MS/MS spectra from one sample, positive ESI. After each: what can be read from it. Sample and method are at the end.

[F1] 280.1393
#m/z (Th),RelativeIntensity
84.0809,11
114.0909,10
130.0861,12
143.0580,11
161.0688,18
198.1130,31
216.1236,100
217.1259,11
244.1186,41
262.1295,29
Ion C11H22NO7+, likely [M+H]+ of C11H21NO7; structure open. Retention time: 19 s.
Peak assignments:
m/z 84.0809 C5H10N+
m/z 114.0909 C6H12NO+
m/z 130.0861 C6H12NO2+
m/z 198.1130 C10H16NO3+ (loss of CH6O4)
m/z 216.1236 C10H18NO4+ (loss of CH2O2 + H2O)
m/z 244.1186 C11H18NO5+ (loss of 2 H2O)
Possible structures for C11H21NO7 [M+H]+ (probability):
CC(C)C(NCC(=O)C(O)C(O)C(O)CO)C(=O)O: 22%
N-(1-Deoxy-1-fructosyl)valine, CC(C)C(NCC1(O)OC(CO)C(O)C1O)C(=O)O: 20%
N-(1-deoxy-fructopyranos-1-yl)-valine betaine, CC(C)C(NCC1(O)OCC(O)C(O)C1O)C(=O)O: 19%
CC(C)C(NC(C=O)C(O)C(O)C(O)CO)C(=O)O: 8%
not listed: 31%

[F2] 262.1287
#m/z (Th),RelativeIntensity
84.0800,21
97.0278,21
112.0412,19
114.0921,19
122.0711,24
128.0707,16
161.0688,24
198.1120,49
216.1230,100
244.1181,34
Composition C11H20NO6+; not identified further. Retention time: 20 s.
Peak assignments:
m/z 84.0800 C5H10N+
m/z 97.0278 C5H5O2+
m/z 114.0921 C6H12NO+
m/z 128.0707 C6H10NO2+
m/z 198.1120 C10H16NO3+ (loss of CH2O2 + H2O)
m/z 216.1230 C10H18NO4+ (loss of CH2O2)
m/z 244.1181 C11H18NO5+ (loss of H2O)
Possible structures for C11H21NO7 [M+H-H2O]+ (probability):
CC(C)C(NCC(=O)C(O)C(O)C(O)CO)C(=O)O: 14%
N-(1-deoxy-fructopyranos-1-yl)-valine betaine, CC(C)C(NCC1(O)OCC(O)C(O)C1O)C(=O)O: 8%
N-(1-Deoxy-1-fructosyl)valine, CC(C)C(NCC1(O)OC(CO)C(O)C1O)C(=O)O: 7%
not listed: 71%

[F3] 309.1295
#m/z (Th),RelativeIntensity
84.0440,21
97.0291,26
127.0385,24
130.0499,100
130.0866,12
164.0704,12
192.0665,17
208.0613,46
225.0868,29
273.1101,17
Ion C11H21N2O8+, likely [M+H]+ of C11H20N2O8; structure open. Retention time: 20 s.
Peak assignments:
m/z 84.0440 C4H6NO+
m/z 97.0291 C5H5O2+
m/z 127.0385 C6H7O3+
m/z 130.0499 C5H8NO3+
m/z 130.0866 C6H12NO2+
m/z 164.0704 C9H10NO2+
m/z 225.0868 C10H13N2O4+ (loss of CH8O4)
Possible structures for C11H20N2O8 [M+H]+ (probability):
NC(=O)CCC(NCC(=O)C(O)C(O)C(O)CO)C(=O)O: 45%
NC(=O)CCC(NC(C=O)C(O)C(O)C(O)CO)C(=O)O (in silico): 3%
not listed: 52%

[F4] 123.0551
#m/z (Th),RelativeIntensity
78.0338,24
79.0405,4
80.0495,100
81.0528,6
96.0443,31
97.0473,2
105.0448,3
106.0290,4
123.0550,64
Composition C6H7N2O+; not identified further. Retention time: 27 s.
Peak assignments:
m/z 78.0338 C5H4N+ (loss of CH3NO)
m/z 80.0495 C5H6N+ (loss of HNCO)
m/z 96.0443 C5H6NO+ (loss of HCN)
m/z 123.0550 precursor

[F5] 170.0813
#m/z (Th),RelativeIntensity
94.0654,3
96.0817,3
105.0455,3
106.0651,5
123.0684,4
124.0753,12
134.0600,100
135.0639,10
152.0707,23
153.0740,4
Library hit: pyridoxine; C8H11NO3; [M+H]+; Cc1ncc(CO)c(CO)c1O. Stereochemistry is not determined. Retention time: 27 s.
Peak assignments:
m/z 94.0654 C6H8N+ (loss of C2H4O3)
m/z 96.0817 C6H10N+ (loss of C2H2O3)
m/z 106.0651 C7H8N+ (loss of CH2O2 + H2O)
m/z 124.0753 C7H10NO+ (loss of CH2O2)
m/z 134.0600 C8H8NO+ (loss of 2 H2O)
m/z 152.0707 C8H10NO2+ (loss of H2O)

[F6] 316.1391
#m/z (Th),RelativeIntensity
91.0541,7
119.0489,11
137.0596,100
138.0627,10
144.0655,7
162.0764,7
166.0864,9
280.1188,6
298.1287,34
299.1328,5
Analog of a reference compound (OCC(O)C(O)C(O)CNCCc1ccc(O)c(O)c1); mass difference +27.9949, +CO. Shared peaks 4, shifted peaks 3. Likely C14H21NO7, observed as [M+H]+. The scaffold is a hypothesis. Retention time: 31 s.
Peak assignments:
m/z 91.0541 C7H7+
m/z 119.0489 C8H7O+
m/z 137.0596 C8H9O2+
m/z 144.0655 C6H10NO3+
m/z 162.0764 C6H12NO4+
m/z 166.0864 C9H12NO2+
m/z 298.1287 C14H20NO6+ (loss of H2O)

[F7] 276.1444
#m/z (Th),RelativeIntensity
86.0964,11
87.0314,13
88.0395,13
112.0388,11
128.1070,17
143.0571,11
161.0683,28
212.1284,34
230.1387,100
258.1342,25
Composition C12H22NO6+; not identified further. Likely class: Carboxylic acids and derivatives. Retention time: 40 s.
Peak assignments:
m/z 86.0964 C5H12N+
m/z 88.0395 C3H6NO2+
m/z 112.0388 C5H6NO2+
m/z 128.1070 C7H14NO+
m/z 212.1284 C11H18NO3+ (loss of CH2O2 + H2O)
m/z 230.1387 C11H20NO4+ (loss of CH2O2)
m/z 258.1342 C12H20NO5+ (loss of H2O)

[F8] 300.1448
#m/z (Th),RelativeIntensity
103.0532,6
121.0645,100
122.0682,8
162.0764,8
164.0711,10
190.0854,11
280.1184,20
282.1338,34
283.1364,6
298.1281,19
Ion C14H22NO6+, likely [M+H]+ of C14H21NO6; structure open. Retention time: 40 s.
Peak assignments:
m/z 103.0532 C8H7+
m/z 121.0645 C8H9O+
m/z 162.0764 C6H12NO4+
m/z 164.0711 C9H10NO2+
m/z 190.0854 C11H12NO2+
m/z 282.1338 C14H20NO5+ (loss of H2O)

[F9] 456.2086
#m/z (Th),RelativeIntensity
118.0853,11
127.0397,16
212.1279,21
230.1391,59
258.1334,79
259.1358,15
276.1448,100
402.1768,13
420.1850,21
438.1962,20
Ion C18H34NO12+, likely [M+H]+ of C18H33NO12; structure open. Retention time: 44 s.
Peak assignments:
m/z 118.0853 C5H12NO2+
m/z 127.0397 C6H7O3+
m/z 212.1279 C11H18NO3+
m/z 230.1391 C11H20NO4+
m/z 258.1334 C12H20NO5+
m/z 276.1448 C12H22NO6+
m/z 420.1850 C18H30NO10+ (loss of 2 H2O)
m/z 438.1962 C18H32NO11+ (loss of H2O)
Possible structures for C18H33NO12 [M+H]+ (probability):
CC(C)CC(NCC1(O)OCC(O)C(OC2OC(CO)C(O)C(O)C2O)C1O)C(=O)O: 23%
CC(C)CC(NCC1(O)OC(CO)C(OC2OC(CO)C(O)C(O)C2O)C1O)C(=O)O: 13%
not listed: 64%

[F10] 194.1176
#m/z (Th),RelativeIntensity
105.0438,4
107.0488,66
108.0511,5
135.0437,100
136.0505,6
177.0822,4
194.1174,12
Composition C11H16NO2+; not identified further. Retention time: 148 s.
Peak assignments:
m/z 107.0488 C7H7O+ (loss of C4H9NO)
m/z 135.0437 C8H7O2+ (loss of C3H9N)
m/z 194.1174 precursor
Possible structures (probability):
(4-carboxyphenyl)methyl-trimethylazanium, C[N+](C)(C)Cc1ccc(C(=O)O)cc1 as [M]+: 14%
2-phenyl-2-(trimethylazaniumyl)acetate, C[N+](C)(C)C(C(=O)[O-])c1ccccc1 as [M+H]+: 3%
C[N+](C)(C)CC(=O)c1ccc(O)cc1 as [M]+ (in silico): 3%
not listed: 80%

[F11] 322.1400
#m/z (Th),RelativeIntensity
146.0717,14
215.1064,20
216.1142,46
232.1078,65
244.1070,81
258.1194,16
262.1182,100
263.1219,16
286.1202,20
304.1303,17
Ion C15H20N3O5+, likely [M+H]+ of C15H19N3O5; structure open. Retention time: 150 s.
Peak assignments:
m/z 146.0717 C8H8N3+
m/z 215.1064 C14H15O2+
m/z 216.1142 C14H16O2+•
m/z 232.1078 C12H14N3O2+ (loss of C3H6O3)
m/z 244.1070 C13H14N3O2+ (loss of C2H6O3)
m/z 262.1182 C13H16N3O3+ (loss of C2H4O2)

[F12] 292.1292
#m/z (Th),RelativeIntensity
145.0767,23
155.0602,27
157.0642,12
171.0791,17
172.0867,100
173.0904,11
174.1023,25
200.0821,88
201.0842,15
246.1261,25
Ion C14H18N3O4+, likely [M+H]+ of C14H17N3O4; structure open. Retention time: 164 s.
Peak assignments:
m/z 145.0767 C9H9N2+
m/z 155.0602 C10H7N2+
m/z 157.0642 C11H9O+
m/z 171.0791 C10H9N3+•
m/z 172.0867 C10H10N3+
m/z 174.1023 C10H12N3+
m/z 200.0821 C11H10N3O+ (loss of C3H8O3)

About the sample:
Source given for the study: food metagenome
MS platform: maXis
Preparation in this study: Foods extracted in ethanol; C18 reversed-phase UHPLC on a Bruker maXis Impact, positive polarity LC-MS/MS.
Sample: dose: 10x dilution; method: C18 RP-UHPLC, positive mode, maXis Impact; material: food; extract: ethanol
Project: FOOD Project - Plate 1
Repository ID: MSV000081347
